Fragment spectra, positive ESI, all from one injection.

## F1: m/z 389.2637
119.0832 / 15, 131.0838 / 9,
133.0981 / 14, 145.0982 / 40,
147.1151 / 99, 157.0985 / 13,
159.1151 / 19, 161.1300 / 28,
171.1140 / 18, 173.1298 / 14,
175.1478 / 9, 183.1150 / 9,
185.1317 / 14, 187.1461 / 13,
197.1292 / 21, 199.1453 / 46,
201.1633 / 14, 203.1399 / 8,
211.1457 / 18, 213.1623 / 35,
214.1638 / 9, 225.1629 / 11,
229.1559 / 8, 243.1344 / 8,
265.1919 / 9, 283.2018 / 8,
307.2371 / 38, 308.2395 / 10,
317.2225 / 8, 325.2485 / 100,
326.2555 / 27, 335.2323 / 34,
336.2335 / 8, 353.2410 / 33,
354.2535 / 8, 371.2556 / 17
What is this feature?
Ion formula C24H37O4+; adduct and structure open. (p = 1.00). tR 5.7 min.
Peaks:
- m/z 119.0832 C9H11+
- m/z 131.0838 C10H11+
- m/z 147.1151 C11H15+
- m/z 159.1151 C12H15+
- m/z 161.1300 C12H17+
- m/z 171.1140 C13H15+
- m/z 173.1298 C13H17+
- m/z 175.1478 C13H19+
- m/z 183.1150 C14H15+
- m/z 185.1317 C14H17+
- m/z 187.1461 C14H19+
- m/z 197.1292 C15H17+
- m/z 199.1453 C15H19+
- m/z 201.1633 C15H21+
- m/z 203.1399 C14H19O+
- m/z 211.1457 C16H19+
- m/z 213.1623 C16H21+
- m/z 225.1629 C17H21+
- m/z 229.1559 C16H21O+
- m/z 243.1344 C16H19O2+
- m/z 283.2018 C20H27O+
- m/z 307.2371 C23H31+ (loss of CH6O4)
- m/z 317.2225 C24H29+ (loss of H8O4)
- m/z 325.2485 C23H33O+ (loss of CH2O2 + H2O)
- m/z 335.2323 C24H31O+ (loss of 3 H2O)
- m/z 371.2556 C24H35O3+ (loss of H2O)

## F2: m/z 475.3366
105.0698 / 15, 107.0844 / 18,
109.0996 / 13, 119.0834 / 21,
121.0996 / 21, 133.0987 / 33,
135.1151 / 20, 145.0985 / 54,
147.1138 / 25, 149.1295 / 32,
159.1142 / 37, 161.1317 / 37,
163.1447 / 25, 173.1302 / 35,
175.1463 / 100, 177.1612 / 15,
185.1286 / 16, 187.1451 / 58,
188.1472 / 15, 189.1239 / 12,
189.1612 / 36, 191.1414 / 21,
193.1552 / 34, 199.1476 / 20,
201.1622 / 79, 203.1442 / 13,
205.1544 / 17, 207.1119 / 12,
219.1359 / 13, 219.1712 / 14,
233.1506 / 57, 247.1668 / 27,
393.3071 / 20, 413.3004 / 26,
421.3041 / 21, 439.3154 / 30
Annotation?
Ion C29H47O5+, likely [M+H]+ of C29H46O5; structure open. (p = 0.91). tR 5.7 min.
Peaks:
- m/z 105.0698 C8H9+
- m/z 107.0844 C8H11+
- m/z 109.0996 C8H13+
- m/z 119.0834 C9H11+
- m/z 121.0996 C9H13+
- m/z 133.0987 C10H13+
- m/z 135.1151 C10H15+
- m/z 161.1317 C12H17+
- m/z 173.1302 C13H17+
- m/z 175.1463 C13H19+
- m/z 177.1612 C13H21+
- m/z 187.1451 C14H19+
- m/z 189.1612 C14H21+
- m/z 191.1414 C13H19O+
- m/z 199.1476 C15H19+
- m/z 201.1622 C15H21+
- m/z 203.1442 C14H19O+
- m/z 219.1359 C14H19O2+
- m/z 219.1712 C15H23O+
- m/z 233.1506 C15H21O2+
- m/z 247.1668 C16H23O2+
- m/z 413.3004 C27H41O3+ (loss of C2H6O2)
- m/z 421.3041 C29H41O2+ (loss of 3 H2O)
- m/z 439.3154 C29H43O3+ (loss of 2 H2O)

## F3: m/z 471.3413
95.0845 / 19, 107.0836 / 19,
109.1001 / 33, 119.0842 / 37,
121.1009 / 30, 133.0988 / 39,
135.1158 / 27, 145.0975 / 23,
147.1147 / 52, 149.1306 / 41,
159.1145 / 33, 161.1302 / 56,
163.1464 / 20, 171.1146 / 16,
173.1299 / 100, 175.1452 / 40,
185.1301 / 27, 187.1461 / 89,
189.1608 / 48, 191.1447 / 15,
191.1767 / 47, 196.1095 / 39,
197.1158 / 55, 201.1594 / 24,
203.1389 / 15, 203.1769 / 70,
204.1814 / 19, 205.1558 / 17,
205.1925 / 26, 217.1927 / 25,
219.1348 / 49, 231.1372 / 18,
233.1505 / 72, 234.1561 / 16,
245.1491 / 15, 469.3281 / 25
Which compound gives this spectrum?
Ion C30H47O4+, likely [M+H]+ of C30H46O4; structure open. (p = 0.91). tR 5.7 min.
Ranked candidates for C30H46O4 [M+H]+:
- CC12CC3C4=CCC5C6(C)CCC(O)C(C)(C)C6CCC5(C)C4(C)CCC3(C)C(O)C1OC2=O 0.06
- CC1(C)CC2=C3CCC4C5(C)CCC(O)C(C)(C)C5CCC4(C)C3(C)CC(O)C23CC1OC3=O 0.06
- CC1(CO)CC2C3=CCC4C5(C)CCC(O)C(C)(C)C5CCC4(C)C3(C)CCC23CC1OC3=O 0.05
- CC1(C)CCC23C(=O)OC(C2O)C2(C)C(=CCC4C5(C)CCC(O)C(C)(C)C5CCC42C)C3C1 0.04
- CC(=O)C1=C2CCC3C4(C)CCC(O)C(C)(C)C4CCC3(C)C2(C)CCC12CCC(C)OC2=O 0.04
- something else 0.75
Peaks:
- m/z 95.0845 C7H11+
- m/z 107.0836 C8H11+
- m/z 109.1001 C8H13+
- m/z 119.0842 C9H11+
- m/z 121.1009 C9H13+
- m/z 133.0988 C10H13+
- m/z 135.1158 C10H15+
- m/z 147.1147 C11H15+
- m/z 149.1306 C11H17+
- m/z 159.1145 C12H15+
- m/z 161.1302 C12H17+
- m/z 163.1464 C12H19+
- m/z 171.1146 C13H15+
- m/z 173.1299 C13H17+
- m/z 175.1452 C13H19+
- m/z 185.1301 C14H17+
- m/z 187.1461 C14H19+
- m/z 189.1608 C14H21+
- m/z 191.1767 C14H23+
- m/z 197.1158 C11H17O3+
- m/z 203.1769 C15H23+
- m/z 205.1558 C14H21O+
- m/z 205.1925 C15H25+
- m/z 217.1927 C16H25+
- m/z 219.1348 C14H19O2+
- m/z 231.1372 C15H19O2+
- m/z 233.1505 C15H21O2+

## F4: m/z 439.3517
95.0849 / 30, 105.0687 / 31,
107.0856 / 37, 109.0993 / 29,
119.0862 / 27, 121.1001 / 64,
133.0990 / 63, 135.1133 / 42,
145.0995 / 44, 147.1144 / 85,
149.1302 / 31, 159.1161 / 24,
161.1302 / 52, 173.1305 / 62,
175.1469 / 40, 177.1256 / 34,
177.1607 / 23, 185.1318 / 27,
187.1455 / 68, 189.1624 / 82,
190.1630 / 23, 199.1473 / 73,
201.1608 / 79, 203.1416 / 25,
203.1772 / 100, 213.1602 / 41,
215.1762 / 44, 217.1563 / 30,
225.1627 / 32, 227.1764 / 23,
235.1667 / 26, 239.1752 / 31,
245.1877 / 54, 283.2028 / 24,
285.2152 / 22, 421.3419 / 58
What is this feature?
Ion formula C30H47O2+; adduct and structure open. (p = 0.94). tR 5.9 min.
Peaks:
- m/z 95.0849 C7H11+
- m/z 105.0687 C8H9+
- m/z 107.0856 C8H11+
- m/z 109.0993 C8H13+
- m/z 119.0862 C9H11+
- m/z 121.1001 C9H13+
- m/z 133.0990 C10H13+
- m/z 145.0995 C11H13+
- m/z 147.1144 C11H15+
- m/z 149.1302 C11H17+
- m/z 159.1161 C12H15+
- m/z 161.1302 C12H17+
- m/z 173.1305 C13H17+
- m/z 175.1469 C13H19+
- m/z 177.1256 C12H17O+
- m/z 185.1318 C14H17+
- m/z 187.1455 C14H19+
- m/z 189.1624 C14H21+
- m/z 199.1473 C15H19+
- m/z 201.1608 C15H21+
- m/z 203.1416 C14H19O+
- m/z 203.1772 C15H23+
- m/z 215.1762 C16H23+
- m/z 217.1563 C15H21O+
- m/z 225.1627 C17H21+
- m/z 227.1764 C17H23+
- m/z 235.1667 C15H23O2+
- m/z 245.1877 C17H25O+
- m/z 283.2028 C20H27O+
- m/z 421.3419 C30H45O+ (loss of H2O)

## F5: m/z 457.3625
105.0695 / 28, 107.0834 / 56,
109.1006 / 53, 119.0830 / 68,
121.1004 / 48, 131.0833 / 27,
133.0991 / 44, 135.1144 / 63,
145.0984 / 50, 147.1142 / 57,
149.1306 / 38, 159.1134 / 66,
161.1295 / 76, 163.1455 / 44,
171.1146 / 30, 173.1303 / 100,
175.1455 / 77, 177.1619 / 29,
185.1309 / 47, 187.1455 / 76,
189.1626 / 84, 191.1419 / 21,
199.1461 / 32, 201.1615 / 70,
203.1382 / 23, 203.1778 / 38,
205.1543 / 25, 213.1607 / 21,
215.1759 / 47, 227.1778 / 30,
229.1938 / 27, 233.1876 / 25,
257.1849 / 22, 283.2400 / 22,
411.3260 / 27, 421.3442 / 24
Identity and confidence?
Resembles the [M+H]+ spectrum of Soyaspongenol C (CC1(C)C=CC2(C)CCC3(C)C(=CCC4C5(C)CCC(O)C(C)(CO)C5CCC43C)C2C1, m/z 441.3727); the precursor differs by +O. Ion C30H49O3+, neutral C30H48O3. Probably an extra oxygen (hydroxylated or oxidized form); the site is not known. The scaffold is a hypothesis. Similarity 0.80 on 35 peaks. tR 6.1 min.
Peaks:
- m/z 105.0695 C8H9+
- m/z 107.0834 C8H11+
- m/z 109.1006 C8H13+
- m/z 121.1004 C9H13+
- m/z 131.0833 C10H11+
- m/z 133.0991 C10H13+
- m/z 135.1144 C10H15+
- m/z 149.1306 C11H17+
- m/z 163.1455 C12H19+
- m/z 173.1303 C13H17+
- m/z 175.1455 C13H19+
- m/z 177.1619 C13H21+
- m/z 187.1455 C14H19+
- m/z 189.1626 C14H21+
- m/z 191.1419 C13H19O+
- m/z 199.1461 C15H19+
- m/z 201.1615 C15H21+
- m/z 203.1778 C15H23+
- m/z 213.1607 C16H21+
- m/z 215.1759 C16H23+
- m/z 227.1778 C17H23+
- m/z 229.1938 C17H25+
- m/z 233.1876 C16H25O+
- m/z 283.2400 C21H31+

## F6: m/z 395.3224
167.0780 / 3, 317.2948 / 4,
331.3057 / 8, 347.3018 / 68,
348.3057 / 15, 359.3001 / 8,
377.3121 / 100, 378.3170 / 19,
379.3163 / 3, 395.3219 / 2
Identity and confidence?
Ion C23H43N2O3+, likely [M+H]+ of C23H42N2O3; structure open. (p = 0.98). tR 6.1 min.
Peaks:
- m/z 317.2948 C21H37N2+ (loss of C2H6O3)
- m/z 347.3018 C22H39N2O+ (loss of CH4O2)
- m/z 359.3001 C23H39N2O+ (loss of 2 H2O)
- m/z 377.3121 C23H41N2O2+ (loss of H2O)
- m/z 395.3219 C23H43N2O3+ (precursor)

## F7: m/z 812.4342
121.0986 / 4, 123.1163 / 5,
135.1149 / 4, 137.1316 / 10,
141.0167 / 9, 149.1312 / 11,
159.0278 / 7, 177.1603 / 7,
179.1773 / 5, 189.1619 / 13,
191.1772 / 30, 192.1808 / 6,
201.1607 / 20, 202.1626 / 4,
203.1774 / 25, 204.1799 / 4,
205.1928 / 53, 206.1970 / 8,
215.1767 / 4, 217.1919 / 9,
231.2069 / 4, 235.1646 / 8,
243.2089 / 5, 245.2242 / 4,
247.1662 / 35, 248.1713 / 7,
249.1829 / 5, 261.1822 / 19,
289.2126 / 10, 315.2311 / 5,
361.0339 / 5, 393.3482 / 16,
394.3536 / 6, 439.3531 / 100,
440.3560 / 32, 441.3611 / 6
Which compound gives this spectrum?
Ion C41H66NO15+, likely [M+NH4]+ of C41H62O15; structure open. Likely class: Prenol lipids. (p = 0.92). tR 6.1 min.
Ranked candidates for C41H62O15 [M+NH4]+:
- Betavulgaroside IV, CC1(C)CCC2(C(=O)O)CCC3(C)C(=CCC4C5(C)CCC(OC6OC(C(=O)O)C(O)C(OC(OCC(=O)O)C(O)C(=O)O)C6O)C(C)(C)C5CCC43C)C2C1 0.48
- CC1C(OC2OC(C(=O)O)C(O)C(O)C2OC2OC(C(=O)O)C(O)C(O)C2O)CCC2(C)C1CCC1(C)C2CC=C2C3CC(C)(C(=O)O)CCC3(C)CCC21C 0.09
- something else 0.43
Peaks:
- m/z 123.1163 C9H15+
- m/z 135.1149 C10H15+
- m/z 137.1316 C10H17+
- m/z 141.0167 C6H5O4+
- m/z 149.1312 C11H17+
- m/z 159.0278 C6H7O5+
- m/z 179.1773 C13H23+
- m/z 189.1619 C14H21+
- m/z 191.1772 C14H23+
- m/z 201.1607 C15H21+
- m/z 203.1774 C15H23+
- m/z 205.1928 C15H25+
- m/z 215.1767 C16H23+
- m/z 217.1919 C16H25+
- m/z 231.2069 C17H27+
- m/z 243.2089 C18H27+
- m/z 245.2242 C18H29+
- m/z 247.1662 C16H23O2+
- m/z 249.1829 C16H25O2+
- m/z 261.1822 C17H25O2+
- m/z 289.2126 C19H29O2+
- m/z 315.2311 C21H31O2+
- m/z 393.3482 C29H45+
- m/z 439.3531 C30H47O2+

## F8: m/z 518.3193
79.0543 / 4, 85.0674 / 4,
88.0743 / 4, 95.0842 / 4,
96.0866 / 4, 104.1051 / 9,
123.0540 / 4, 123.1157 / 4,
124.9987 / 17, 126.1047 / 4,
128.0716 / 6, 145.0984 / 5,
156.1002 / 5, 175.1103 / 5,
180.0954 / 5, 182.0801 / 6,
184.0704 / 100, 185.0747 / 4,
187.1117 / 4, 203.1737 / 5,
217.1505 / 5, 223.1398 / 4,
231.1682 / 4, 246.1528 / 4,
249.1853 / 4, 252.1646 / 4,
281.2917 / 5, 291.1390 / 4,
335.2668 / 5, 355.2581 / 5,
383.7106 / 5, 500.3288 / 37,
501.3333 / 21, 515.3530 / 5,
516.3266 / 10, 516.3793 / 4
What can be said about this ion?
LPC 18:3, C26H48NO7P, [M+H]+; lysophosphatidylcholine by its class-specific fragments. tR 6.1 min.
Peaks:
- m/z 104.1051 C5H14NO+
- m/z 124.9987 C2H6O4P+
- m/z 128.0716 C6H10NO2+
- m/z 156.1002 C8H14NO2+
- m/z 175.1103 C12H15O+
- m/z 182.0801 C9H12NO3+
- m/z 184.0704 C5H15NO4P+
- m/z 249.1853 C16H25O2+
- m/z 335.2668 C18H40O3P+

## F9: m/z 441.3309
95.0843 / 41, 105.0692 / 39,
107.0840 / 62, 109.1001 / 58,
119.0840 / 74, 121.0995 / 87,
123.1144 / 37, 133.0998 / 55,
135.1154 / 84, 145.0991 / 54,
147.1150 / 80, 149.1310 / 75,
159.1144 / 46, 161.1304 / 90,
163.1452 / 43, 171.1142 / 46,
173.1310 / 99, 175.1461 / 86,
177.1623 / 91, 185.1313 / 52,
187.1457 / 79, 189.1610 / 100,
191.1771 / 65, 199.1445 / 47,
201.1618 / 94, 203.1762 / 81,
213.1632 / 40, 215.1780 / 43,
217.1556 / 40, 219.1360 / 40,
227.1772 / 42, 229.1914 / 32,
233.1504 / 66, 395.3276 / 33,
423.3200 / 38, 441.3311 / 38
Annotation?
Ion formula C29H45O3+; adduct and structure open. (p = 1.00). tR 6.3 min.
Peaks:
- m/z 95.0843 C7H11+
- m/z 105.0692 C8H9+
- m/z 107.0840 C8H11+
- m/z 109.1001 C8H13+
- m/z 119.0840 C9H11+
- m/z 121.0995 C9H13+
- m/z 123.1144 C9H15+
- m/z 133.0998 C10H13+
- m/z 135.1154 C10H15+
- m/z 145.0991 C11H13+
- m/z 147.1150 C11H15+
- m/z 149.1310 C11H17+
- m/z 159.1144 C12H15+
- m/z 161.1304 C12H17+
- m/z 171.1142 C13H15+
- m/z 173.1310 C13H17+
- m/z 175.1461 C13H19+
- m/z 177.1623 C13H21+
- m/z 185.1313 C14H17+
- m/z 187.1457 C14H19+
- m/z 189.1610 C14H21+
- m/z 191.1771 C14H23+
- m/z 201.1618 C15H21+
- m/z 203.1762 C15H23+
- m/z 213.1632 C16H21+
- m/z 215.1780 C16H23+
- m/z 217.1556 C15H21O+
- m/z 219.1360 C14H19O2+
- m/z 227.1772 C17H23+
- m/z 229.1914 C17H25+
- m/z 233.1504 C15H21O2+
- m/z 395.3276 C28H43O+ (loss of CH2O2)
- m/z 423.3200 C29H43O2+ (loss of H2O)
- m/z 441.3311 C29H45O3+ (precursor)

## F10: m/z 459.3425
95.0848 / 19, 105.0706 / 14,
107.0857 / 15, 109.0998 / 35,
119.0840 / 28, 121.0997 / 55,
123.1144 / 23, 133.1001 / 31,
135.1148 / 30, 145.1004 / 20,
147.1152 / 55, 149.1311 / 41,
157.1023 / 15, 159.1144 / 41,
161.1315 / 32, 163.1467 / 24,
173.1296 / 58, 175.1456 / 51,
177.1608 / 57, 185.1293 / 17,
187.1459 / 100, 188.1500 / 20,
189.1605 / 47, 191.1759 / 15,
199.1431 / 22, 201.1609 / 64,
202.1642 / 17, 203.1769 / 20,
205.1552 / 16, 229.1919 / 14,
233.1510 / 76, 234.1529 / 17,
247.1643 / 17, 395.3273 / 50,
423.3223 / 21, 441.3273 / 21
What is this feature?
Ion C29H47O4+, likely [M+H]+ of C29H46O4; structure open. Likely class: Prenol lipids. (p = 0.97). tR 6.3 min.
Peaks:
- m/z 95.0848 C7H11+
- m/z 105.0706 C8H9+
- m/z 107.0857 C8H11+
- m/z 109.0998 C8H13+
- m/z 119.0840 C9H11+
- m/z 121.0997 C9H13+
- m/z 123.1144 C9H15+
- m/z 133.1001 C10H13+
- m/z 135.1148 C10H15+
- m/z 145.1004 C11H13+
- m/z 147.1152 C11H15+
- m/z 149.1311 C11H17+
- m/z 157.1023 C12H13+
- m/z 159.1144 C12H15+
- m/z 161.1315 C12H17+
- m/z 163.1467 C12H19+
- m/z 173.1296 C13H17+
- m/z 175.1456 C13H19+
- m/z 187.1459 C14H19+
- m/z 201.1609 C15H21+
- m/z 203.1769 C15H23+
- m/z 229.1919 C17H25+
- m/z 233.1510 C15H21O2+
- m/z 395.3273 C28H43O+ (loss of CH2O2 + H2O)
- m/z 423.3223 C29H43O2+ (loss of 2 H2O)

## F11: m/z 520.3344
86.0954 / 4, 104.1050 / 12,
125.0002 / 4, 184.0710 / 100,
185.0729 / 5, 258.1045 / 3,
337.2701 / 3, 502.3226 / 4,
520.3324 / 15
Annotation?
[M+H]+ of LPC 18:2, C26H50NO7P (rule-based lipid annotation). The chain is known only by its carbons and double bonds. tR 6.3 min.
Peaks:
- m/z 104.1050 C5H14NO+
- m/z 125.0002 C2H6O4P+
- m/z 184.0710 C5H15NO4P+
- m/z 502.3226 C26H49NO6P+ (loss of H2O)
- m/z 520.3324 C26H51NO7P+ (precursor)

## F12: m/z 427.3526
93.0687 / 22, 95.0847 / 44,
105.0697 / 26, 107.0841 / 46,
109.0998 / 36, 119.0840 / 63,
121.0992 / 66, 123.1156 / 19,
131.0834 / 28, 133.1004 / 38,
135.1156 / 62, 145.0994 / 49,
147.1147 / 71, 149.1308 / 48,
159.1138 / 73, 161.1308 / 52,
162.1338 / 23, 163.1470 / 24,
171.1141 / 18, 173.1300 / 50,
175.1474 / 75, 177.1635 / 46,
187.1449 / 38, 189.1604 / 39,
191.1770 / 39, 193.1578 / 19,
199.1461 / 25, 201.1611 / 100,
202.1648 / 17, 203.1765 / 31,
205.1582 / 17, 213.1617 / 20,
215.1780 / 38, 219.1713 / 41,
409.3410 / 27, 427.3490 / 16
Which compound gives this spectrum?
Ion formula C29H47O2+; adduct and structure open. (p = 1.00). tR 6.3 min.
Peaks:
- m/z 93.0687 C7H9+
- m/z 95.0847 C7H11+
- m/z 105.0697 C8H9+
- m/z 107.0841 C8H11+
- m/z 109.0998 C8H13+
- m/z 119.0840 C9H11+
- m/z 121.0992 C9H13+
- m/z 123.1156 C9H15+
- m/z 131.0834 C10H11+
- m/z 133.1004 C10H13+
- m/z 135.1156 C10H15+
- m/z 145.0994 C11H13+
- m/z 147.1147 C11H15+
- m/z 149.1308 C11H17+
- m/z 161.1308 C12H17+
- m/z 163.1470 C12H19+
- m/z 171.1141 C13H15+
- m/z 173.1300 C13H17+
- m/z 175.1474 C13H19+
- m/z 177.1635 C13H21+
- m/z 191.1770 C14H23+
- m/z 193.1578 C13H21O+
- m/z 199.1461 C15H19+
- m/z 201.1611 C15H21+
- m/z 203.1765 C15H23+
- m/z 205.1582 C14H21O+
- m/z 213.1617 C16H21+
- m/z 215.1780 C16H23+
- m/z 219.1713 C15H23O+
- m/z 409.3410 C29H45O+ (loss of H2O)

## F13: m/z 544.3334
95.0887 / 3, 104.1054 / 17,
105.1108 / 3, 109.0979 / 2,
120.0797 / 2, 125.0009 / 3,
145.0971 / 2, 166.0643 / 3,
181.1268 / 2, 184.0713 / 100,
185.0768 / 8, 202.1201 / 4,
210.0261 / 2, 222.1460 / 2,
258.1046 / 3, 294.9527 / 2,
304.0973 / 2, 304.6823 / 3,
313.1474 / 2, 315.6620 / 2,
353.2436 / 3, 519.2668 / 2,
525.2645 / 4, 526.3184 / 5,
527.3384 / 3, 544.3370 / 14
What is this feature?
[M+H]+ of LPC 20:4, C28H50NO7P (rule-based lipid annotation). tR 6.4 min.
Peaks:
- m/z 104.1054 C5H14NO+
- m/z 184.0713 C5H15NO4P+
- m/z 544.3370 C28H51NO7P+ (precursor)

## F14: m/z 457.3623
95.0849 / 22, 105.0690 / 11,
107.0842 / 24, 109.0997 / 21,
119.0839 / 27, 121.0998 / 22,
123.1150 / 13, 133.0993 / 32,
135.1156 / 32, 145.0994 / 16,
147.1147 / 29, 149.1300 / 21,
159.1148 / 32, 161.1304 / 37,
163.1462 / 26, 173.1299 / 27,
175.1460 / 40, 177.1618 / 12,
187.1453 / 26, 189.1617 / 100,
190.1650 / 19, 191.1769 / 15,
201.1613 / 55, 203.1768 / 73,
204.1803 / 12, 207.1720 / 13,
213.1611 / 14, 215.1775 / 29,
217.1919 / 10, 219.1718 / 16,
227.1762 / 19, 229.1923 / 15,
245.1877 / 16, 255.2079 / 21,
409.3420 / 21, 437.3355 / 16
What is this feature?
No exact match. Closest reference: Soyaspongenol C, CC1(C)C=CC2(C)CCC3(C)C(=CCC4C5(C)CCC(O)C(C)(CO)C5CCC43C)C2C1 ([M+H]+ 441.3727), shifted by +15.9949 (+O). So [M+H]+ of C30H48O3. Probably an extra oxygen (hydroxylated or oxidized form); the site is not known. The formula is firmer than the structure. tR 6.5 min.
Peaks:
- m/z 95.0849 C7H11+
- m/z 105.0690 C8H9+
- m/z 107.0842 C8H11+
- m/z 109.0997 C8H13+
- m/z 119.0839 C9H11+
- m/z 121.0998 C9H13+
- m/z 123.1150 C9H15+
- m/z 133.0993 C10H13+
- m/z 135.1156 C10H15+
- m/z 145.0994 C11H13+
- m/z 147.1147 C11H15+
- m/z 149.1300 C11H17+
- m/z 159.1148 C12H15+
- m/z 161.1304 C12H17+
- m/z 163.1462 C12H19+
- m/z 173.1299 C13H17+
- m/z 175.1460 C13H19+
- m/z 177.1618 C13H21+
- m/z 187.1453 C14H19+
- m/z 189.1617 C14H21+
- m/z 191.1769 C14H23+
- m/z 201.1613 C15H21+
- m/z 203.1768 C15H23+
- m/z 207.1720 C14H23O+
- m/z 213.1611 C16H21+
- m/z 215.1775 C16H23+
- m/z 217.1919 C16H25+
- m/z 219.1718 C15H23O+
- m/z 227.1762 C17H23+
- m/z 229.1923 C17H25+
- m/z 245.1877 C17H25O+
- m/z 255.2079 C19H27+

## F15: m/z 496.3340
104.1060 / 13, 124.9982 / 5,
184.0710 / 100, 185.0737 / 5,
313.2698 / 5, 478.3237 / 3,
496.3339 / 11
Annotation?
LPC 16:0, C24H50NO7P, [M+H]+; lysophosphatidylcholine by its class-specific fragments. tR 6.5 min.
Peaks:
- m/z 104.1060 C5H14NO+
- m/z 124.9982 C2H6O4P+
- m/z 184.0710 C5H15NO4P+
- m/z 313.2698 C19H37O3+
- m/z 496.3339 C24H51NO7P+ (precursor)

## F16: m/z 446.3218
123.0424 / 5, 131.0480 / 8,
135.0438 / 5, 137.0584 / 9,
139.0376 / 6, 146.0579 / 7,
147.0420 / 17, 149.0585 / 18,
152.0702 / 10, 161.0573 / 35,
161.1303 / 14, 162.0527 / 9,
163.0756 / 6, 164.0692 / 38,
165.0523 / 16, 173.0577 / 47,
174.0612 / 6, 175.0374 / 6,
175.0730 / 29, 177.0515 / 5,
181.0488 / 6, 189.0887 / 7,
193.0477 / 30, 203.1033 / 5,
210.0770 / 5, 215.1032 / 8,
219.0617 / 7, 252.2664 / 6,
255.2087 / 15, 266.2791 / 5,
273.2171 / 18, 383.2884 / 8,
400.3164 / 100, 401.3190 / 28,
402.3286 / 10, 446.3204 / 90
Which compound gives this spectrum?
Ion formula C27H44NO4+; adduct and structure open. (p = 0.97). tR 6.6 min.
Peaks:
- m/z 123.0424 C7H7O2+
- m/z 131.0480 C9H7O+
- m/z 135.0438 C8H7O2+
- m/z 137.0584 C8H9O2+
- m/z 139.0376 C7H7O3+
- m/z 146.0579 C9H8NO+
- m/z 147.0420 C9H7O2+
- m/z 149.0585 C9H9O2+
- m/z 152.0702 C8H10NO2+
- m/z 161.0573 C10H9O2+
- m/z 161.1303 C12H17+
- m/z 162.0527 C9H8NO2+
- m/z 163.0756 C10H11O2+
- m/z 164.0692 C9H10NO2+
- m/z 165.0523 C9H9O3+
- m/z 173.0577 C11H9O2+
- m/z 175.0374 C10H7O3+
- m/z 175.0730 C11H11O2+
- m/z 181.0488 C9H9O4+
- m/z 189.0887 C12H13O2+
- m/z 193.0477 C10H9O4+
- m/z 203.1033 C13H15O2+
- m/z 210.0770 C10H12NO4+
- m/z 215.1032 C14H15O2+
- m/z 219.0617 C12H11O4+
- m/z 252.2664 C17H34N+
- m/z 255.2087 C19H27+
- m/z 273.2171 C19H29O+
- m/z 383.2884 C26H39O2+ (loss of CH5NO2)
- m/z 400.3164 C26H42NO2+ (loss of CH2O2)
- m/z 446.3204 C27H44NO4+ (precursor)

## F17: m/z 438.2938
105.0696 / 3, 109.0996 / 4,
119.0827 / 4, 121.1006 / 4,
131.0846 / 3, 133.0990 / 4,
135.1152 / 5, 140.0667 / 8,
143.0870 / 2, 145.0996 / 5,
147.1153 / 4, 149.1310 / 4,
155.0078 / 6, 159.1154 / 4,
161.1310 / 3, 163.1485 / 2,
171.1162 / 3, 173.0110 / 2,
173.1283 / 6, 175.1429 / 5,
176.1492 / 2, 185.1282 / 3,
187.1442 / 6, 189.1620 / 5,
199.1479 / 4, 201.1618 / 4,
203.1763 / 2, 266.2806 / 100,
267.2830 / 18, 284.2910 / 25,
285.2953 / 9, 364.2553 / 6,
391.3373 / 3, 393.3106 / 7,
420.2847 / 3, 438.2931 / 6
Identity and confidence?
Ion C21H45NO6P+, likely [M+H]+ of C21H44NO6P; structure open. Likely class: Glycerophospholipids. (p = 0.91). tR 6.6 min.
Peaks:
- m/z 121.1006 C9H13+
- m/z 133.0990 C10H13+
- m/z 135.1152 C10H15+
- m/z 145.0996 C11H13+
- m/z 147.1153 C11H15+
- m/z 155.0078 C3H8O5P+
- m/z 159.1154 C12H15+
- m/z 189.1620 C14H21+
- m/z 201.1618 C15H21+
- m/z 266.2806 C18H36N+
- m/z 284.2910 C18H38NO+
- m/z 364.2553 C18H39NO4P+ (loss of C3H6O2)
- m/z 438.2931 C21H45NO6P+ (precursor)

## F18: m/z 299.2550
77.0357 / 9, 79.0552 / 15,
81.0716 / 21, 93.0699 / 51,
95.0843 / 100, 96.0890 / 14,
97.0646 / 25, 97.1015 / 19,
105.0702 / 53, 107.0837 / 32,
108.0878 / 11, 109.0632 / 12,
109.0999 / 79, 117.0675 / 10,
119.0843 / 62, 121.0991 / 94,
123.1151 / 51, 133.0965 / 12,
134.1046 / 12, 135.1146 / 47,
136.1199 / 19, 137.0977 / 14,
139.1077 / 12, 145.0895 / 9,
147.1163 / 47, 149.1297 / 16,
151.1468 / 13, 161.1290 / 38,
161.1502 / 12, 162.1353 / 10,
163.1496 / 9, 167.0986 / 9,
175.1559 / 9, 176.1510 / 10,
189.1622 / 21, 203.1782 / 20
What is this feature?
Ion formula C18H35O3+; adduct and structure open. (p = 1.00). tR 6.6 min.
Peaks:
- m/z 79.0552 C6H7+
- m/z 93.0699 C7H9+
- m/z 95.0843 C7H11+
- m/z 97.0646 C6H9O+
- m/z 97.1015 C7H13+
- m/z 105.0702 C8H9+
- m/z 107.0837 C8H11+
- m/z 109.0632 C7H9O+
- m/z 109.0999 C8H13+
- m/z 117.0675 C9H9+
- m/z 119.0843 C9H11+
- m/z 121.0991 C9H13+
- m/z 123.1151 C9H15+
- m/z 135.1146 C10H15+
- m/z 147.1163 C11H15+
- m/z 151.1468 C11H19+
- m/z 203.1782 C15H23+ (loss of C3H12O3)

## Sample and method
Source: Mus musculus
MS platform: impact
Sample: extract: methanol-water (1:1); method: C18 RP-UHPLC, Bruker Maxis Impact, positive ESI; material: caecum tissue; health: healthy
Project: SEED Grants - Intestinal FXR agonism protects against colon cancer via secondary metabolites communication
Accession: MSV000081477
